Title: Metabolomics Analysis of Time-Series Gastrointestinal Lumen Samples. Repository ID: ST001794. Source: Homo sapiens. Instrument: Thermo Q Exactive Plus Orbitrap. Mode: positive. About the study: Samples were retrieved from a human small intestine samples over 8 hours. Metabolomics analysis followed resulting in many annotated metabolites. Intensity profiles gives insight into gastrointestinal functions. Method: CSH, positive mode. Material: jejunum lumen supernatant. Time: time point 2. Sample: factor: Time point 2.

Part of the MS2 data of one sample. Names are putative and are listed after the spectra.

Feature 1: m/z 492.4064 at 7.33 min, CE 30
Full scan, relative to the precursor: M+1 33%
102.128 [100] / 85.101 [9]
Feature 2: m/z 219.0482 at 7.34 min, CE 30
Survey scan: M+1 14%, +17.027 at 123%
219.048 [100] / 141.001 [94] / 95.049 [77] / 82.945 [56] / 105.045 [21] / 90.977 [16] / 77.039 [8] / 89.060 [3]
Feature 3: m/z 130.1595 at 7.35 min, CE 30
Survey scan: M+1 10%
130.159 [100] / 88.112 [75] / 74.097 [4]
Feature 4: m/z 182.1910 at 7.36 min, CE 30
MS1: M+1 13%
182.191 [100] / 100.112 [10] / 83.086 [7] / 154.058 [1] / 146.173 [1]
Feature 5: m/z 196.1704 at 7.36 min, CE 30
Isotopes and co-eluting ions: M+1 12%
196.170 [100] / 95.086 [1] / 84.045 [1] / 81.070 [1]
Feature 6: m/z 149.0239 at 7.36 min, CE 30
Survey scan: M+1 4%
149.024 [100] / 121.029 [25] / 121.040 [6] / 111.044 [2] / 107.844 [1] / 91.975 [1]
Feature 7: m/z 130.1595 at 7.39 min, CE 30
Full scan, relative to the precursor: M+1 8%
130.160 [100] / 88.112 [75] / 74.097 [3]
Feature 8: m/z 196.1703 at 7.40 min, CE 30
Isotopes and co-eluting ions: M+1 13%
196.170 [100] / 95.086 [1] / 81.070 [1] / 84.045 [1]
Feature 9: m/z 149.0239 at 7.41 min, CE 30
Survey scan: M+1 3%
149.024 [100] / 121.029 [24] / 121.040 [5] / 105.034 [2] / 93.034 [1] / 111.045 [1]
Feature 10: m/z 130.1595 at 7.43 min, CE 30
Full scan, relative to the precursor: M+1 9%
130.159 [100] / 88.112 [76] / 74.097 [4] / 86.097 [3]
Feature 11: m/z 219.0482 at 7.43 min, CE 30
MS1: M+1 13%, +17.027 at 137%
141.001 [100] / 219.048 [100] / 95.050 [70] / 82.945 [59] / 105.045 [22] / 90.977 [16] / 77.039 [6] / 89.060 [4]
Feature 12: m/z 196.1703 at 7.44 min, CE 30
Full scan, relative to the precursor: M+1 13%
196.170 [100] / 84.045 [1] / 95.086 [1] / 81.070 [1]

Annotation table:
1 (492.4064): Tentative composition C30H54NO4+.
Fragment ions: 85.101 C6H13+
2 (219.0482): [M+H]+ of C12H10O2S: Diphenylsulfone, O=S(=O)(c1ccccc1)c1ccccc1. Likely class: Benzene and substituted derivatives.
Candidates for C12H10O2S [M+H]+, with the chance of each: Diphenylsulfone, O=S(=O)(c1ccccc1)c1ccccc1: 0.91 | none of these: 0.09
Fragment ions: 77.039 C6H5+ phenyl | 95.049 C6H7O+ | 141.001 C6H5O2S+ | 219.048 precursor
3 (130.1595): The ion is C8H20N+. Likely class: Organonitrogen compounds.
Fragment ions: 74.097 C4H12N+ | 88.112 C5H14N+ | 130.159 precursor
4 (182.1910): The ion is C12H24N+.
Fragment ions: 83.086 C6H11+ | 100.112 C6H14N+ | 182.191 precursor
5 (196.1704): The ion is C12H22NO+.
Fragment ions: 81.070 C6H9+ | 84.045 C4H6NO+ | 95.086 C7H11+ | 196.170 precursor
6 (149.0239): The ion is C8H5O3+. Possibly formed in the source.
Fragment ions: 121.029 C7H5O2+ | 149.024 precursor
7 (130.1595): The ion is C8H20N+. Likely class: Organonitrogen compounds.
Fragment ions: 88.112 C5H14N+ | 130.160 precursor
8 (196.1703): The ion is C12H22NO+.
Fragment ions: 81.070 C6H9+ | 84.045 C4H6NO+ | 95.086 C7H11+ | 196.170 precursor
9 (149.0239): The ion is C8H5O3+. Possibly formed in the source.
Fragment ions: 93.034 C6H5O+ | 105.034 C7H5O+ | 121.029 C7H5O2+ | 149.024 precursor
10 (130.1595): The ion is C8H20N+. Likely class: Organonitrogen compounds.
Fragment ions: 74.097 C4H12N+ | 88.112 C5H14N+ | 130.159 precursor
11 (219.0482): [M+H]+ of C12H10O2S: Diphenylsulfone, O=S(=O)(c1ccccc1)c1ccccc1. Likely class: Benzene and substituted derivatives.
Candidates for C12H10O2S [M+H]+, with the chance of each: Diphenylsulfone, O=S(=O)(c1ccccc1)c1ccccc1: 0.91 | none of these: 0.09
Fragment ions: 77.039 C6H5+ phenyl | 95.050 C6H7O+ | 141.001 C6H5O2S+ | 219.048 precursor
12 (196.1703): The ion is C12H22NO+.
Fragment ions: 81.070 C6H9+ | 84.045 C4H6NO+ | 95.086 C7H11+ | 196.170 precursor
